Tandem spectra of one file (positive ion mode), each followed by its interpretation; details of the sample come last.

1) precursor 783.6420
strong (>30%): 184.0730 [C5H15NO4P+] 724.4974
medium (5-30%): 578.5225 [C33H73NO4P+] 600.5037
weak (<5%): 146.9812 599.5016 723.4957 765.6310
Annotation: Likely formula C45H87N2O6P ([M+H]+, ion C45H88N2O6P+). Likely class: Sphingolipids. (p = 0.98). Eluted at 6.7 min.

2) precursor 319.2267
strong (>30%): 301.2148 [C20H29O2+ (H2O lost)] 319.2266 [C20H31O3+ (precursor)]
medium (5-30%): 91.0547 [C7H7+] 107.0458 117.0689 [C9H9+] 119.0845 [C9H11+] 131.0837 133.1032 147.0818 149.0964 [C10H13O+] 161.0956 [C11H13O+] 163.1101 189.1613 191.1425 [C13H19O+] 217.1564 253.1766 283.2038 [C20H27O+ (2 H2O lost)]
weak (<5%): 67.0561 69.0724 79.0543 [C6H7+] 81.0731 93.0708 95.0881 97.0658 105.0696 [C8H9+] 115.0375 121.1019 129.0678 151.0748 [C9H11O2+] 165.0897 [C10H13O2+] 171.1173 [C13H15+] 185.1336 199.1128 203.1024 205.1976 214.9549
Annotation: Composition C20H31O3+; not identified further. (p = 1.00). Eluted at 9.5 min.

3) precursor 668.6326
strong (>30%): 369.3505 [C27H45+] 371.3645 [C27H47+] 651.6046 [C45H79O2+ (NH3 lost)] 668.6318 [C45H82NO2+ (precursor)]
medium (5-30%): 149.1315 [C11H17+] 219.2106 [C16H27+] 245.2247 [C18H29+] 263.2363 [C18H31O+] 281.2468 [C18H33O2+] 370.3540
weak (<5%): 123.1154 125.1316 135.1167 [C10H15+] 137.1306 151.1469 161.1314 163.1471 [C12H19+] 165.1633 177.1637 179.1782 189.1626 191.1778 193.1911 203.1806 205.1942 [C15H25+] 207.2081 221.2271 233.2236 247.2416 259.2411 261.2593 275.2714 315.3020
Annotation: Likely formula C45H78O2 ([M+NH4]+, ion C45H82NO2+). (p = 0.95). Eluted at 10.9 min.
Candidates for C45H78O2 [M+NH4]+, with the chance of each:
0.43 CCCCCC=CCC=CCCCCCCCC(=O)OC1CCC2(C)C(CCC3C2CCC2(C)C(C(C)CCCC(C)C)CCC32)C1
0.11 CCCCCC=CCC=CCCCCCCCC(=O)OCC(C)CCCC(C)C1CCC2C3CCC4CCCCC4(C)C3CCC12C
0.03 CCCCCC=CCC=CCCCCCCCC(=O)OC1CCCC2CCC3C4CCC(C(C)CCCC(C)C)C4(C)CCC3C21C
0.03 CCC=CCCC=CCCCCCCCCCC(=O)OC1CCC2C(CCC3C2CCC2C(C(C)CCC(CC)C(C)C)CCC23)C1
0.40 something else

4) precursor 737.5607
strong (>30%): 737.5558 [C40H79N2NaO6P+ (precursor)]
medium (5-30%): 554.4875 [C35H65NNaO2+] 678.4818 [C37H70NNaO6P+ (C3H9N lost)]
weak (<5%): 557.5162 573.5273 574.5320 575.5359 579.5414 735.2000
Annotation: Likely formula C40H79N2O6P ([M+Na]+, ion C40H79N2NaO6P+). (p = 0.99). Eluted at 5.7 min.

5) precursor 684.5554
strong (>30%): 339.2890 [C21H39O3+] 667.4704 684.5569 [C43H74NO5+ (precursor)]
medium (5-30%): 311.2356 [C22H31O+] 385.2743 [C25H37O3+] 555.3290 611.4050 616.1770 643.3029 666.6267
weak (<5%): 149.1294 175.1456 189.1692 211.1478 237.1623 269.2219 293.2334 363.2965 369.3546 498.2774 499.2585 553.3474 554.3309 610.3998 638.1609 649.5072 649.5346
Annotation: Likely formula C43H70O5 ([M+NH4]+, ion C43H74NO5+). Likely class: Glycerolipids. (p = 0.94). Eluted at 7.6 min.

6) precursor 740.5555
strong (>30%): 740.5579 [C42H79NO7P+ (precursor)]
medium (5-30%): 184.0731 [C5H15NO4P+] 599.5052 [C39H67O4+]
Annotation: Composition C42H79NO7P+; not identified further. (p = 0.91). Eluted at 6.1 min.

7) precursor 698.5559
strong (>30%): 698.5520 [C40H76NO8+ (precursor)]
medium (5-30%): 264.2673 [C18H34N+] 518.4892 [C34H64NO2+] 520.5076 [C34H66NO2+] 638.1537 681.4907
weak (<5%): 119.0841 252.2728 266.2848 [C18H36N+] 272.2542 282.2769 [C18H36NO+] 361.2703 362.2609 363.3012 369.3525 [C27H45+] 413.3218 444.3543 506.4729 506.5036 516.8240 521.1379 521.1675 536.5023 [C34H66NO3+] 593.1531 594.1656 594.1995 595.1667 639.1451 639.1740 656.1768 680.5573 681.4519 681.5222
Annotation: hexosylceramide; HexCer 18:1;O2/16:1; C40H75NO8; [M+H]+. Double-bond positions are not determined. Eluted at 6.1 min.

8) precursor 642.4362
strong (>30%): 357.2622 [C20H37O5+] 491.3342 [C29H47O6+] 625.4103 [C38H57O7+ (NH3 lost)] 642.4366 [C38H60NO7+ (precursor)]
medium (5-30%): 119.0844 [C9H11+] 211.2051 [C14H27O+] 473.3274 [C29H45O5+]
weak (<5%): 135.0780 251.1310 301.1418 339.2527 [C20H35O4+] 413.2538 453.3658 467.3788 625.4679 625.5161
Annotation: The ion is best explained as C38H60NO7+. Eluted at 4.3 min.

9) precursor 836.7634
strong (>30%): 563.5019 [C36H67O4+] 836.7646 [C52H102NO6+ (precursor)]
medium (5-30%): 537.4874 [C34H65O4+] 549.4971 551.5084 565.5173 [C36H69O4+] 577.5211 [C37H69O4+]
weak (<5%): 184.0715 185.0699 313.2719 535.4724 [C34H63O4+] 551.4880 565.4973 577.5524 [C38H73O3+] 591.5453 735.5718 777.5827 819.7366 819.7742
Annotation: Likely formula C52H98O6 ([M+NH4]+, ion C52H102NO6+). (p = 0.97). Eluted at 10.6 min.

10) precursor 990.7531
strong (>30%): 990.7517 [C65H100NO6+ (precursor)]
medium (5-30%): 645.4869 [C43H65O4+] 669.4869 [C45H65O4+] 671.5017 [C45H67O4+] 973.7272 [C65H97O6+ (NH3 lost)]
weak (<5%): 201.1627 [C15H21+] 203.1782 [C15H23+] 267.2104 269.2251 [C20H29+] 285.2206 287.2356 293.2258 311.2367 [C22H31O+] 359.2567 [C23H35O3+] 361.2733 [C23H37O3+] 385.2732 [C25H37O3+] 647.5029 [C43H67O4+] 695.5031 [C47H67O4+] 987.5932
Annotation: Likely formula C65H96O6 ([M+NH4]+, ion C65H100NO6+). (p = 1.00). Eluted at 9.7 min.

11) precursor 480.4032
strong (>30%): 445.3680 [C29H49O3+ (H2O + NH3 lost)] 463.3780 [C29H51O4+ (NH3 lost)] 480.4019 [C29H54NO4+ (precursor)]
medium (5-30%): 88.1120 89.1155 167.0700 [C9H11O3+] 337.3453 [C23H45O+] 385.3477 [C27H45O+ (C2H9NO3 lost)] 399.3612 [C28H47O+ (CH7NO3 lost)] 403.3579 [C27H47O2+ (C2H7NO2 lost)] 417.3721 [C28H49O2+ (CH5NO2 lost)] 427.3562 [C29H47O2+ (2 H2O + NH3 lost)]
weak (<5%): 125.0593 127.0384 137.0589 [C8H9O2+] 167.9924 174.1460 177.0900 319.3379
Annotation: Composition C29H54NO4+; not identified further. (p = 0.99). Eluted at 5.0 min.

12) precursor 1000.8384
strong (>30%): 1000.8303 [C65H110NO6+ (precursor)]
medium (5-30%): 102.1276 655.5640 [C43H75O4+]
weak (<5%): 102.0912 144.1010 311.2367 [C22H31O+] 339.2872 [C21H39O3+] 623.5018 [C41H67O4+] 625.5114 625.5444 627.5308 [C41H71O4+] 649.5037 651.5274 653.5498 [C43H73O4+] 677.5419 679.5353 679.5656 [C45H75O4+] 699.5173 [C46H69NO4+•] 699.5443 [C43H73NO6+•] 701.5449 [C47H73O4+] 727.5583 919.2891 983.8097 [C65H107O6+ (NH3 lost)]
Annotation: Composition C65H110NO6+; not identified further. (p = 0.99). Eluted at 10.5 min.

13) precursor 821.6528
strong (>30%): 821.6492 [C46H91N2NaO6P+ (precursor)]
medium (5-30%): 638.5834 762.5756 [C43H82NNaO6P+ (C3H9N lost)]
weak (<5%): 763.5983 819.0210
Annotation: Likely formula C46H91N2O6P ([M+Na]+, ion C46H91N2NaO6P+). (p = 0.98). Eluted at 7.6 min.

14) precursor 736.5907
strong (>30%): 369.3509 [C27H45+] 719.5607 [C47H75O5+ (NH3 lost)] 736.5823 [C47H78NO5+ (precursor)]
medium (5-30%): 333.2073 [C23H27NO+•] 351.2173 [C20H31O5+] 701.5721
weak (<5%): 161.1314 243.2112 315.1953 [C20H27O3+] 370.3514 371.3636 431.2868 437.3326 701.5366
Annotation: Likely formula C47H74O5 ([M+NH4]+, ion C47H78NO5+). Likely class: Steroids and steroid derivatives. (p = 0.93). Eluted at 8.1 min.

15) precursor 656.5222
strong (>30%): 337.2744 [C21H37O3+] 656.5270 [C41H70NO5+ (precursor)]
medium (5-30%): 267.2123 285.2204 [C20H29O+] 309.0468 359.2560 [C23H35O3+] 591.3719 621.4849 [C41H65O4+ (H2O + NH3 lost)] 639.5010
weak (<5%): 121.1004 123.1170 173.1306 187.1496 201.1609 241.1959 263.2343 325.0261 335.2495 335.2664 339.2933 357.2334 549.3020 579.3262 621.4297 621.5109 621.5493 639.4506
Annotation: Level 3: DG 18:2_20:5 | C41H66O5 | [M+NH4]+. Eluted at 6.9 min.

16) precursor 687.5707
strong (>30%): 319.2263 [C20H31O3+] 369.3516 [C27H45+] 687.5674 [C47H75O3+ (precursor)]
medium (5-30%): 301.2148 [C20H29O2+]
weak (<5%): 147.1161 161.1314 243.2100 392.2879
Annotation: Composition C47H75O3+; not identified further. This ion alone may not settle the call. (p = 0.93). Eluted at 9.5 min.

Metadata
Species: Mus musculus
Material: plasma
Strain: C57BL/6
Time: 16 weeks of age
Treatment: high-fat diet
Title: Metabolomics Workbench ST000676 - GNPS - Effect of high fat diet and streptozotocin treatment on neuropathy
